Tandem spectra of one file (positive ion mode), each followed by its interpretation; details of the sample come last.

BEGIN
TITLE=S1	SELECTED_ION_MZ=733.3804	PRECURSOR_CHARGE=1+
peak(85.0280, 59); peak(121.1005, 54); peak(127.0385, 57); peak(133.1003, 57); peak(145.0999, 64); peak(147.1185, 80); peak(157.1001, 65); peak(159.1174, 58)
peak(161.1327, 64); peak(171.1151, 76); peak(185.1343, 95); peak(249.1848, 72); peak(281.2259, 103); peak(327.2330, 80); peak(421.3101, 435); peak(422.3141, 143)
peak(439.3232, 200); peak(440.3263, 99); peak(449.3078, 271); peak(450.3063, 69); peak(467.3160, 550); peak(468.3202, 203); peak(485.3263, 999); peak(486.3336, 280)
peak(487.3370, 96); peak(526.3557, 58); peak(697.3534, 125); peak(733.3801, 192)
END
Ion formula C39H57O13+; adduct and structure open. (p = 0.92). RT 5.1 min.
Fragment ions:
  85.0280 = C4H5O2+
  121.1005 = C9H13+
  127.0385 = C6H7O3+
  133.1003 = C10H13+
  145.0999 = C11H13+
  147.1185 = C11H15+
  157.1001 = C12H13+
  159.1174 = C12H15+
  161.1327 = C12H17+
  171.1151 = C13H15+
  185.1343 = C14H17+
  249.1848 = C16H25O2+
  281.2259 = C21H29+
  327.2330 = C22H31O2+
  421.3101 = C29H41O2+
  467.3160 = C30H43O4+
  485.3263 = C30H45O5+
  697.3534 = C39H53O11+ loss of 2 H2O
  733.3801 = C39H57O13+ (precursor)

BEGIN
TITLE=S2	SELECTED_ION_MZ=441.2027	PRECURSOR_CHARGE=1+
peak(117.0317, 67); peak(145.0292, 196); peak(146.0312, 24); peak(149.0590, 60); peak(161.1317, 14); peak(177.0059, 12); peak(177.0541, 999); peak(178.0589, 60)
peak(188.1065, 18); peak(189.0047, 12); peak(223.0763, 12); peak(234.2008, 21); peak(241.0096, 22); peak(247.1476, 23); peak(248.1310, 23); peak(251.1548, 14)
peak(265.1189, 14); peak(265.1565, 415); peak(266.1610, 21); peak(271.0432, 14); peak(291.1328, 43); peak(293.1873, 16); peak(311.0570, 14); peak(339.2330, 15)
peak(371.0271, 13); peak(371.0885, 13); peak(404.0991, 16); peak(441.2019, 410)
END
Formula C24H28N2O6, ion [M+H]+. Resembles Diferuloyl putrescine (COc1cc(C=CC(=O)NCCCCNC(=O)C=Cc2ccc(O)c(OC)c2)ccc1O) but not peak for peak; possibly an isomer. Belongs to Benzenoids > Phenols. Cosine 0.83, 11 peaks. RT 3.5 min.
Fragment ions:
  117.0317 = C8H5O+
  145.0292 = C9H5O2+
  149.0590 = C9H9O2+
  177.0541 = C10H9O3+
  247.1476 = C19H19+
  441.2019 = C24H29N2O6+ (precursor)

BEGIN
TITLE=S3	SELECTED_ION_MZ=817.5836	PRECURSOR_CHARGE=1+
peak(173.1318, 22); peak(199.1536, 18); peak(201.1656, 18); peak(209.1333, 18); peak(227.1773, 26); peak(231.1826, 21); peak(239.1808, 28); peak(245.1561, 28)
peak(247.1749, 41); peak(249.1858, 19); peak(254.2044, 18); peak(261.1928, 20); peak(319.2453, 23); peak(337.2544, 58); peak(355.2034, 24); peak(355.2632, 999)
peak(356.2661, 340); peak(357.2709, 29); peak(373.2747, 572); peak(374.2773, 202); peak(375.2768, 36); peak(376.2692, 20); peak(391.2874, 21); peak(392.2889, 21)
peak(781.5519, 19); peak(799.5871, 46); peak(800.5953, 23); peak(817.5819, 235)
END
Ion formula C48H81O10+; adduct and structure open. Likely class: Steroids and steroid derivatives. (p = 1.00). RT 4.5 min.
Fragment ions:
  337.2544 = C24H33O+
  355.2632 = C24H35O2+
  373.2747 = C24H37O3+
  817.5819 = C48H81O10+ (precursor)
Candidates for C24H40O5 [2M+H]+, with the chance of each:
  cholic acid, CC(CCC(=O)O)C1CCC2C3C(O)CC4CC(O)CCC4(C)C3CC(O)C12C: 0.30
  not listed: 0.70

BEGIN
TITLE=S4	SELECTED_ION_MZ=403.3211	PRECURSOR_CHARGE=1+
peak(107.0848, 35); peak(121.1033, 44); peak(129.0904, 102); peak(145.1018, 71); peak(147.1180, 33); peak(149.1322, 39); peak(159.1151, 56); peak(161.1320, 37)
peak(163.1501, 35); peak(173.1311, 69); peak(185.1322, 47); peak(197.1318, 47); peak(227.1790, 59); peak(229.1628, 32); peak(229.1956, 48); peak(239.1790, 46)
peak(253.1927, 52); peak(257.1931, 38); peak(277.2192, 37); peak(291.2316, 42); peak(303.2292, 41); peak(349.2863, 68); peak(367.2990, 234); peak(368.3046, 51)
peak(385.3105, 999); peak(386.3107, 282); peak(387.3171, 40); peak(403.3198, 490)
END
Ion formula C26H43O3+; adduct and structure open. Likely class: Steroids and steroid derivatives. (p = 1.00). RT 4.4 min.
Fragment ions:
  129.0904 = C7H13O2+
  145.1018 = C11H13+
  159.1151 = C12H15+
  173.1311 = C13H17+
  185.1322 = C14H17+
  197.1318 = C15H17+
  227.1790 = C17H23+
  229.1956 = C17H25+
  291.2316 = C19H31O2+
  303.2292 = C20H31O2+
  349.2863 = C26H37+ loss of 3 H2O
  367.2990 = C26H39O+ loss of 2 H2O
  385.3105 = C26H41O2+ loss of H2O
  403.3198 = C26H43O3+ (precursor)

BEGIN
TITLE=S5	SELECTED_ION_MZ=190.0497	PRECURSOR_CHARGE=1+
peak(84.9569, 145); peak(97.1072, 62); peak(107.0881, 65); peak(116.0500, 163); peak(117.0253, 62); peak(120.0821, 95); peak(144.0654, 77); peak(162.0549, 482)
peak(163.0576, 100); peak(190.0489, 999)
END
Ion C10H8NO3+, likely [M+H]+ of C10H7NO3; structure open. (p = 0.96). RT 1.4 min.
Fragment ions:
  116.0500 = C8H6N+ loss of C2H2O3
  162.0549 = C9H8NO2+ loss of CO
  190.0489 = C10H8NO3+ (precursor)
Candidates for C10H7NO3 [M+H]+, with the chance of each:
  Kynurenic acid, O=C(O)c1cc(=O)c2ccccc2[nH]1: 0.47
  8-hydroxy-2-quinolinecarboxylic acid, O=C(O)c1ccc2cccc(O)c2n1: 0.04
  not listed: 0.49

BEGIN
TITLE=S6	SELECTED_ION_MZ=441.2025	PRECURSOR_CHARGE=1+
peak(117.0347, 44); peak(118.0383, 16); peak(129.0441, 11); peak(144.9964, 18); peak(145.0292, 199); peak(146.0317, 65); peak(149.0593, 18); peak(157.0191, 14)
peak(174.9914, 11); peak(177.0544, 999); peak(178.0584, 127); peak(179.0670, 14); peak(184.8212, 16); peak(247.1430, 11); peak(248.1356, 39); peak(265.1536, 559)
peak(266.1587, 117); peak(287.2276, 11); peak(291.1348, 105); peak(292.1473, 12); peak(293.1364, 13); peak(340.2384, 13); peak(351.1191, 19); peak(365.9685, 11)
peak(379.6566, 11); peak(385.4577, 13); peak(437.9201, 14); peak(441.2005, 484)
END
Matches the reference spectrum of Diferuloyl putrescine. Formula C24H28N2O6, ion [M+H]+, structure COc1cc(C=CC(=O)NCCCCNC(=O)C=Cc2ccc(O)c(OC)c2)ccc1O. (Phenols). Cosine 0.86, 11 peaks. RT 3.5 min.
Fragment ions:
  117.0347 = C8H5O+
  145.0292 = C9H5O2+
  149.0593 = C9H9O2+ from *C=Cc1ccc(O)c(OC)c1
  177.0544 = C10H9O3+ feruloyl acylium
  265.1536 = C14H21N2O3+ from *NCCCCNC(=O)C=Cc1ccc(O)c(OC)c1
  441.2005 = C24H29N2O6+ (precursor)

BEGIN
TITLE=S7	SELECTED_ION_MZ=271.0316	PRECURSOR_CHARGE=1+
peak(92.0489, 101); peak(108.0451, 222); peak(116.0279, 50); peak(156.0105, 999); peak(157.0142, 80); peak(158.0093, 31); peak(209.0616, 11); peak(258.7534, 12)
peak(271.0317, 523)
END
Neutral formula C9H10N4O2S2 ([M+H]+); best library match sulfamethizole, SMILES Cc1nnc(NS(=O)(=O)c2ccc(N)cc2)s1. Stereochemistry is not determined. (Benzene and substituted derivatives). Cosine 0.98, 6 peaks. RT 2.2 min.
Fragment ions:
  92.0489 = C6H6N+ from *c1ccc(N)cc1
  108.0451 = C6H6NO+
  116.0279 = C3H6N3S+
  156.0105 = C6H6NO2S+ from *S(=O)(=O)c1ccc(N)cc1
  158.0093 = C6H8NS2+
  271.0317 = C9H11N4O2S2+ (precursor)

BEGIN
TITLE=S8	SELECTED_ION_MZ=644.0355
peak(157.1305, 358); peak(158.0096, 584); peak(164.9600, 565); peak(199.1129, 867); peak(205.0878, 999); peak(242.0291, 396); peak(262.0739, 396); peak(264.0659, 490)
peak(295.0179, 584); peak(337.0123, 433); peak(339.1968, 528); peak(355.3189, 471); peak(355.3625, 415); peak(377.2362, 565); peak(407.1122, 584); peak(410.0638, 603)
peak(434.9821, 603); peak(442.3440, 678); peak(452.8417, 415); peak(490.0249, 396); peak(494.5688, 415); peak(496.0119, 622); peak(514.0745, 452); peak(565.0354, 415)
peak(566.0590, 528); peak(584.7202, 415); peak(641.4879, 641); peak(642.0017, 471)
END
Unassigned. RT 1.8 min.

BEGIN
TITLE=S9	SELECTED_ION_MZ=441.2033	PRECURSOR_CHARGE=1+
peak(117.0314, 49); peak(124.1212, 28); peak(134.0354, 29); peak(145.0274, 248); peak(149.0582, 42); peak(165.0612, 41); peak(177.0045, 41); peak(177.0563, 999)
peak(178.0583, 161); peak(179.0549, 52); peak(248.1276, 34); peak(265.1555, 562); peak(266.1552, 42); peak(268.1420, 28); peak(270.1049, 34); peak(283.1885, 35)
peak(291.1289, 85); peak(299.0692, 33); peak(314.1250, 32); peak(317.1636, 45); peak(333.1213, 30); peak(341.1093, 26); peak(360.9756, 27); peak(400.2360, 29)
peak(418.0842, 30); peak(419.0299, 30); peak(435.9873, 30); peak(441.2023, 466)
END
Tentative: Diferuloyl putrescine (C24H28N2O6, [M+H]+), COc1cc(C=CC(=O)NCCCCNC(=O)C=Cc2ccc(O)c(OC)c2)ccc1O, or a close isomer. (Phenols). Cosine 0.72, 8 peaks. RT 3.5 min.
Fragment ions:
  145.0274 = C9H5O2+
  149.0582 = C9H9O2+
  177.0563 = C10H9O3+
  248.1276 = C14H18NO3+
  265.1555 = C14H21N2O3+
  266.1552 = C18H20NO+
  441.2023 = C24H29N2O6+ (precursor)

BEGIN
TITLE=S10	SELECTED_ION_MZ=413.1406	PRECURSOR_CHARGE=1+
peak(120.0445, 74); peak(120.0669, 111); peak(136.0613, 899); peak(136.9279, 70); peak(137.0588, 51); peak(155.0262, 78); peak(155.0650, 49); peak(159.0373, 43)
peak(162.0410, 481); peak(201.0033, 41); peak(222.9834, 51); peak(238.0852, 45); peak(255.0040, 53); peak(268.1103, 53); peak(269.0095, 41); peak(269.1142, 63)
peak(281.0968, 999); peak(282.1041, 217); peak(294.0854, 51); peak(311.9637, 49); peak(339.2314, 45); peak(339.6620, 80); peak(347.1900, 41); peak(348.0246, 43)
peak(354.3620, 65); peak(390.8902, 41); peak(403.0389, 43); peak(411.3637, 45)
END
Formula C15H20N6O8, ion [M+H]+. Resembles N6-Threonylcarbamoyladenosine (CC(O)C(NC(=O)Nc1ncnc2c1ncn2C1OC(CO)C(O)C1O)C(=O)O) but not peak for peak; possibly an isomer. Belongs to Purine nucleosides. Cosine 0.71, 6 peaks. RT 1.9 min.
Fragment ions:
  120.0669 = C4H10NO3+
  282.1041 = C7H16N5O7+
  294.0854 = C11H12N5O5+

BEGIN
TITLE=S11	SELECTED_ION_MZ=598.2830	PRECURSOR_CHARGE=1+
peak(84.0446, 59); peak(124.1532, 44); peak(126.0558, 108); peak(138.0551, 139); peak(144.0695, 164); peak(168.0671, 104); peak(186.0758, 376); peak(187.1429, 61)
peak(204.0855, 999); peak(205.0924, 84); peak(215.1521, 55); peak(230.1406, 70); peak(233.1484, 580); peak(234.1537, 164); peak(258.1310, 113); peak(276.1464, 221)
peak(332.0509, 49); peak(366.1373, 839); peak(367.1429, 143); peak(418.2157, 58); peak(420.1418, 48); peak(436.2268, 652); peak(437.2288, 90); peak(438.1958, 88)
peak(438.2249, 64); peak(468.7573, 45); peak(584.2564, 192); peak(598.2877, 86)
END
Ion C24H44N3O14+, likely [M+H]+ of C24H43N3O14; structure open. Likely class: Organooxygen compounds. (p = 0.95). RT 0.6 min.
Fragment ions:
  84.0446 = C4H6NO+
  126.0558 = C6H8NO2+
  138.0551 = C7H8NO2+
  168.0671 = C8H10NO3+
  186.0758 = C8H12NO4+
  187.1429 = C9H19N2O2+
  204.0855 = C8H14NO5+
  230.1406 = C11H20NO4+
  233.1484 = C10H21N2O4+
  436.2268 = C18H34N3O9+
  438.2249 = C21H32N3O7+
  598.2877 = C24H44N3O14+ (precursor)
Candidates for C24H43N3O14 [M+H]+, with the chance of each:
  CCC(C)C(NC(=O)C(N)C(C)OC1OC(CO)C(O)C(OC2OC(CO)C(O)C(O)C2O)C1NC(C)=O)C(=O)O (in silico): 0.11
  CC(=O)NC1C(OC(C)C(N)C(=O)NC(CC(C)C)C(=O)O)OC(CO)C(O)C1OC1OC(CO)C(O)C(O)C1O (in silico): 0.04
  not listed: 0.85

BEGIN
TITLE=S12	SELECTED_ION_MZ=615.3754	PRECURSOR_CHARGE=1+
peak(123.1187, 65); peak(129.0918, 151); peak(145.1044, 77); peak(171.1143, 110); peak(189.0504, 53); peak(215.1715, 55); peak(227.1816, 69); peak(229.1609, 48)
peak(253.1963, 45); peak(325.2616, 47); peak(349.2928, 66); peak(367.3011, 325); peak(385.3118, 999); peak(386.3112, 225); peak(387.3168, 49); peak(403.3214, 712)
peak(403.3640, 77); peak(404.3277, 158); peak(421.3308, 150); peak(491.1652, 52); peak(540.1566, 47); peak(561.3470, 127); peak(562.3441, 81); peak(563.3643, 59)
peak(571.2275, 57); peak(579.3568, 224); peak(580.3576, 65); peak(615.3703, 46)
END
Ion C32H55O11+, likely [M+H]+ of C32H54O11; structure open. Likely class: Steroids and steroid derivatives. (p = 0.93). RT 4.1 min.
Fragment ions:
  129.0918 = C7H13O2+
  227.1816 = C17H23+
  229.1609 = C16H21O+
  253.1963 = C19H25+
  349.2928 = C19H41O5+
  385.3118 = C26H41O2+
  403.3214 = C26H43O3+
  421.3308 = C26H45O4+
  561.3470 = C32H49O8+ loss of 3 H2O
  579.3568 = C32H51O9+ loss of 2 H2O
  615.3703 = C32H55O11+ (precursor)

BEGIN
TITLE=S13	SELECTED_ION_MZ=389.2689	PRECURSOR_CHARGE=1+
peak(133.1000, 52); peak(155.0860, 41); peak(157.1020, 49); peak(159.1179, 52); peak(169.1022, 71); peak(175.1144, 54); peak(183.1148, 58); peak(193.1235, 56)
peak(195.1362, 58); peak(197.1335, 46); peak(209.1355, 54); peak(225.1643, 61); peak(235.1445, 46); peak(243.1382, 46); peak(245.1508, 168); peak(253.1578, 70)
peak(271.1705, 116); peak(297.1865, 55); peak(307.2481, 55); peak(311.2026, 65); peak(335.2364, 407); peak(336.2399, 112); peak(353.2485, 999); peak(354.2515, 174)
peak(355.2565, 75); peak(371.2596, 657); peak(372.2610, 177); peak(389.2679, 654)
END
Ion formula C24H37O4+; adduct and structure open. Likely class: Steroids and steroid derivatives. (p = 1.00). RT 4.2 min.
Fragment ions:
  133.1000 = C10H13+
  155.0860 = C12H11+
  157.1020 = C12H13+
  159.1179 = C12H15+
  169.1022 = C13H13+
  183.1148 = C14H15+
  193.1235 = C12H17O2+
  195.1362 = C12H19O2+
  197.1335 = C15H17+
  225.1643 = C17H21+
  243.1382 = C16H19O2+
  271.1705 = C18H23O2+
  311.2026 = C21H27O2+ loss of C3H10O2
  335.2364 = C24H31O+ loss of 3 H2O
  353.2485 = C24H33O2+ loss of 2 H2O
  371.2596 = C24H35O3+ loss of H2O
  389.2679 = C24H37O4+ (precursor)

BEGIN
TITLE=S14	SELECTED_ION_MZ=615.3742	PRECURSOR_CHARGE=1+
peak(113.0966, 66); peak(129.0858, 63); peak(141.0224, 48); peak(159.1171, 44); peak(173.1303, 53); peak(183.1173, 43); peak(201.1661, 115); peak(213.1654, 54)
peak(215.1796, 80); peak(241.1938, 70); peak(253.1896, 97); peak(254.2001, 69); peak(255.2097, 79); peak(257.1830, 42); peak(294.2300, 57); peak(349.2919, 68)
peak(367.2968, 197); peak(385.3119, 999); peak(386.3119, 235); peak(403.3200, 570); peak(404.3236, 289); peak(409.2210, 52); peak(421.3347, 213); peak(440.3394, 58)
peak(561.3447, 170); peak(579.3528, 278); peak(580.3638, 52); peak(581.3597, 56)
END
Ion C32H55O11+, likely [M+H]+ of C32H54O11; structure open. Likely class: Steroids and steroid derivatives. (p = 0.94). RT 4.1 min.
Fragment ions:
  113.0966 = C7H13O+
  159.1171 = C12H15+
  183.1173 = C14H15+
  213.1654 = C16H21+
  215.1796 = C16H23+
  241.1938 = C18H25+
  255.2097 = C19H27+
  349.2919 = C19H41O5+
  385.3119 = C26H41O2+
  403.3200 = C26H43O3+
  409.2210 = C22H33O7+
  421.3347 = C26H45O4+
  561.3447 = C32H49O8+ loss of 3 H2O
  579.3528 = C32H51O9+ loss of 2 H2O

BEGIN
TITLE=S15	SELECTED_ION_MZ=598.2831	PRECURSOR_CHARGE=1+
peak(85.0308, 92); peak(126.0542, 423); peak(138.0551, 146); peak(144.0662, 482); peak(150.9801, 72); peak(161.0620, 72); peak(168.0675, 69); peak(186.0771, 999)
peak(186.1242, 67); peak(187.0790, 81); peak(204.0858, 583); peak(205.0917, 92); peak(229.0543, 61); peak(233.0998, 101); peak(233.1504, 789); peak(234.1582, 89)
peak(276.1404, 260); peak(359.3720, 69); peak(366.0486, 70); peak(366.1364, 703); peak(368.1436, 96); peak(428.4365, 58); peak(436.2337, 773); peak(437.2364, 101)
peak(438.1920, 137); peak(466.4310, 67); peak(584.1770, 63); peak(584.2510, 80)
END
Ion C24H44N3O14+, likely [M+H]+ of C24H43N3O14; structure open. Likely class: Organooxygen compounds. (p = 0.94). RT 0.6 min.
Fragment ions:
  126.0542 = C6H8NO2+
  138.0551 = C7H8NO2+
  144.0662 = C6H10NO3+
  186.0771 = C8H12NO4+
  186.1242 = C8H16N3O2+
  204.0858 = C8H14NO5+
  229.0543 = C6H13O9+
  233.1504 = C10H21N2O4+
  234.1582 = C13H20N3O+
  276.1404 = C19H18NO+
  438.1920 = C13H32N3O13+
Candidates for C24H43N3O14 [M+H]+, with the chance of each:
  CCC(C)C(NC(=O)C(N)C(C)OC1OC(CO)C(O)C(OC2OC(CO)C(O)C(O)C2O)C1NC(C)=O)C(=O)O (in silico): 0.11
  CC(=O)NC1C(OC(C)C(N)C(=O)NC(CC(C)C)C(=O)O)OC(CO)C(O)C1OC1OC(CO)C(O)C(O)C1O (in silico): 0.04
  not listed: 0.85

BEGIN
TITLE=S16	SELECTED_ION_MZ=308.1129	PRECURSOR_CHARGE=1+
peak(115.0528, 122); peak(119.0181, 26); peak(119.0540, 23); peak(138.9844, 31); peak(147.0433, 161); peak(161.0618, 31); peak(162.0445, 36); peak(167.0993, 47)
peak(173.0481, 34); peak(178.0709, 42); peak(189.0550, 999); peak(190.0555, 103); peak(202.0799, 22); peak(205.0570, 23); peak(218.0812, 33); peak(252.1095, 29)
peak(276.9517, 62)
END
Ion formula C15H18NO6+; adduct and structure open. (p = 0.94). RT 2.3 min.
Fragment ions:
  115.0528 = C9H7+
  147.0433 = C9H7O2+
  178.0709 = C6H12NO5+
  189.0550 = C11H9O3+

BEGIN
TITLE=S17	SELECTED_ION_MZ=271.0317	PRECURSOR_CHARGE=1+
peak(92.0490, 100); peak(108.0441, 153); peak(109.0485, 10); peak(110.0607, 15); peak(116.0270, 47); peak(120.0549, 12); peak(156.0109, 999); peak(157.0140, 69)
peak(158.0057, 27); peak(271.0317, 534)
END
Neutral formula C9H10N4O2S2 ([M+H]+); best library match sulfamethizole, SMILES Cc1nnc(NS(=O)(=O)c2ccc(N)cc2)s1. Class: Benzene and substituted derivatives. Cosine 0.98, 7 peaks. RT 2.2 min.
Fragment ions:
  92.0490 = C6H6N+ from *c1ccc(N)cc1
  108.0441 = C6H6NO+
  116.0270 = C3H6N3S+
  156.0109 = C6H6NO2S+ from *S(=O)(=O)c1ccc(N)cc1
  271.0317 = C9H11N4O2S2+ (precursor)

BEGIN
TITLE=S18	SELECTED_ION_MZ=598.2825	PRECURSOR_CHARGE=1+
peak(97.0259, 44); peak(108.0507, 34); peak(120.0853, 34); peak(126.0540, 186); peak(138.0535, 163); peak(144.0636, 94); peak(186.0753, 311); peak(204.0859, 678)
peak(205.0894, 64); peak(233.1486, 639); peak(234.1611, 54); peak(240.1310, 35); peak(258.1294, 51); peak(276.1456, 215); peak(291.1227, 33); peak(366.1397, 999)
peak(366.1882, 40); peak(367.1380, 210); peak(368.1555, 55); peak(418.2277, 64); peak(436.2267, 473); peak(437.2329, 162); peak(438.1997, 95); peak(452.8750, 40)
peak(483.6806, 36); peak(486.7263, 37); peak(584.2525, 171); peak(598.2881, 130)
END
Ion C24H44N3O14+, likely [M+H]+ of C24H43N3O14; structure open. Likely class: Organooxygen compounds. (p = 0.94). RT 0.6 min.
Fragment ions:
  126.0540 = C6H8NO2+
  138.0535 = C7H8NO2+
  186.0753 = C8H12NO4+
  204.0859 = C8H14NO5+
  233.1486 = C10H21N2O4+
  234.1611 = C13H20N3O+
  276.1456 = C12H22NO6+
  366.1397 = C14H24NO10+
  367.1380 = C13H23N2O10+
  368.1555 = C14H26NO10+
  418.2277 = C16H36NO11+
  436.2267 = C18H34N3O9+
  598.2881 = C24H44N3O14+ (precursor)
Candidates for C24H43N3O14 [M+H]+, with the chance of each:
  CCC(C)C(NC(=O)C(N)C(C)OC1OC(CO)C(O)C(OC2OC(CO)C(O)C(O)C2O)C1NC(C)=O)C(=O)O (in silico): 0.11
  CC(=O)NC1C(OC(C)C(N)C(=O)NC(CC(C)C)C(=O)O)OC(CO)C(O)C1OC1OC(CO)C(O)C(O)C1O (in silico): 0.04
  not listed: 0.85

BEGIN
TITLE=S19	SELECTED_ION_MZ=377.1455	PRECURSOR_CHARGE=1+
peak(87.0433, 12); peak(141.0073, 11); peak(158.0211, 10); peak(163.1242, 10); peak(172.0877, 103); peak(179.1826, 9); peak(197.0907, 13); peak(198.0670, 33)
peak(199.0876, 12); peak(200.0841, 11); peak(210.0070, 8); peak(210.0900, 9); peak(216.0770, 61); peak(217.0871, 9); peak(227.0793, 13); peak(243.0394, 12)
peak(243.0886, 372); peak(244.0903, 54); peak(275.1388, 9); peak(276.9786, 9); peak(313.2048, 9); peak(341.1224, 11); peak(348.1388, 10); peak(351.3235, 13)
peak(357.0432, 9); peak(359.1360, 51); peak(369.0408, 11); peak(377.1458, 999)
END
C17H20N4O6, seen as [M+H]+; assigned to Riboflavin, Cc1cc2nc3c(=O)[nH]c(=O)nc-3n(CC(O)C(O)C(O)CO)c2cc1C. Likely class: Pteridines and derivatives. (p = 0.91). RT 2.3 min.
Fragment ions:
  172.0877 = C10H10N3+
  198.0670 = C11H8N3O+
  216.0770 = C11H10N3O2+
  359.1360 = C17H19N4O5+ loss of H2O
  377.1458 = C17H21N4O6+ (precursor)
Candidates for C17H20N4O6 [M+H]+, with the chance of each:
  Riboflavin, Cc1cc2nc3c(=O)[nH]c(=O)nc-3n(CC(O)C(O)C(O)CO)c2cc1C: 0.91
  not listed: 0.09

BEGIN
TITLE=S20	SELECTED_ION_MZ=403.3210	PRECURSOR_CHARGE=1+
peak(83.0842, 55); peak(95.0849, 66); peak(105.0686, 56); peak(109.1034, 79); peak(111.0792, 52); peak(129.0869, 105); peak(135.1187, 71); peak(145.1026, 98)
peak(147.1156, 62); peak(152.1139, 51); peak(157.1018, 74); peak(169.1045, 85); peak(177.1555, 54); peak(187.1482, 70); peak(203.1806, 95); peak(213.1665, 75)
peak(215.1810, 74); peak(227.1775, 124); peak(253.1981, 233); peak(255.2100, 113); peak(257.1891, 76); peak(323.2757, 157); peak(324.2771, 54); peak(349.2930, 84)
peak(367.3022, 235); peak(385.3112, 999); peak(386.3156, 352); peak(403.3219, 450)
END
Ion formula C26H43O3+; adduct and structure open. Likely class: Steroids and steroid derivatives. (p = 1.00). RT 4.5 min.
Fragment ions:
  83.0842 = C6H11+
  95.0849 = C7H11+
  105.0686 = C8H9+
  111.0792 = C7H11O+
  145.1026 = C11H13+
  147.1156 = C11H15+
  157.1018 = C12H13+
  187.1482 = C14H19+
  203.1806 = C15H23+
  215.1810 = C16H23+
  227.1775 = C17H23+
  255.2100 = C19H27+
  257.1891 = C18H25O+
  323.2757 = C24H35+ loss of C2H8O3
  367.3022 = C26H39O+ loss of 2 H2O
  385.3112 = C26H41O2+ loss of H2O
  403.3219 = C26H43O3+ (precursor)

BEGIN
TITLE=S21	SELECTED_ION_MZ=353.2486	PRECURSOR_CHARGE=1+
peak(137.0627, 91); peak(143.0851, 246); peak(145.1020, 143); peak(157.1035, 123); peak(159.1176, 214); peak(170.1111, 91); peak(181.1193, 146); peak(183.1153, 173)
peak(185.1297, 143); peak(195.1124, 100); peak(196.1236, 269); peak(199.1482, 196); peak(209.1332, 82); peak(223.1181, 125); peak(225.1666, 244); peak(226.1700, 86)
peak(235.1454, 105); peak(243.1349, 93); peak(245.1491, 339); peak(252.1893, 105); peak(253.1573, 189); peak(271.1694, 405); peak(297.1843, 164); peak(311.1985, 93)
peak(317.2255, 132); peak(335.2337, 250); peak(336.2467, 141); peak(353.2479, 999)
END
Ion formula C24H33O2+; adduct and structure open. Likely class: Steroids and steroid derivatives. May be an in-source fragment. (p = 1.00). RT 4.2 min.
Fragment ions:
  143.0851 = C11H11+
  145.1020 = C11H13+
  159.1176 = C12H15+
  183.1153 = C14H15+
  199.1482 = C15H19+
  209.1332 = C16H17+
  253.1573 = C18H21O+
  271.1694 = C18H23O2+ loss of C6H10
  297.1843 = C20H25O2+ loss of C4H8
  311.1985 = C21H27O2+ loss of C3H6
  317.2255 = C24H29+ loss of 2 H2O
  335.2337 = C24H31O+ loss of H2O
  353.2479 = C24H33O2+ (precursor)

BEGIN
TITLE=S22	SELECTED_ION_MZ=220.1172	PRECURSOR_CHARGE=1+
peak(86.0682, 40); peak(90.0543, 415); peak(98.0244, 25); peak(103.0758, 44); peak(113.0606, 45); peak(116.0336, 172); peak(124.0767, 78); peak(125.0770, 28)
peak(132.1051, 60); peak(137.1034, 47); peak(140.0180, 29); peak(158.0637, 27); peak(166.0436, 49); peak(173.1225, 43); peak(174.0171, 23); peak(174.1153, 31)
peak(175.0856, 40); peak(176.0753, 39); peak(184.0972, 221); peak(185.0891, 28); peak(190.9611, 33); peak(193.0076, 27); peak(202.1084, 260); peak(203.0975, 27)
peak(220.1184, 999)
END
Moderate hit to pantothenic acid, CC(C)(CO)C(O)C(=O)NCCC(=O)O; C9H17NO5 as [M+H]+. The formula is firmer than the structure. (Organooxygen compounds). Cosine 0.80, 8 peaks. RT 0.6 min.
Fragment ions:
  90.0543 = C3H8NO2+
  98.0244 = C4H4NO2+
  103.0758 = C5H11O2+
  116.0336 = C4H6NO3+
  124.0767 = C7H10NO+ loss of C2H8O4
  184.0972 = C9H14NO3+ loss of 2 H2O
  202.1084 = C9H16NO4+ loss of H2O
  220.1184 = C9H18NO5+ (precursor)

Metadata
Species: Homo sapiens
Acquired on: impact
This injection: clinical group: healthy; time: day 0; material: feces; extract: ethanol-water (9:1); method: C18 reverse phase, ESI positive, Maxis Impact HD
Project: Malawi Legume Study
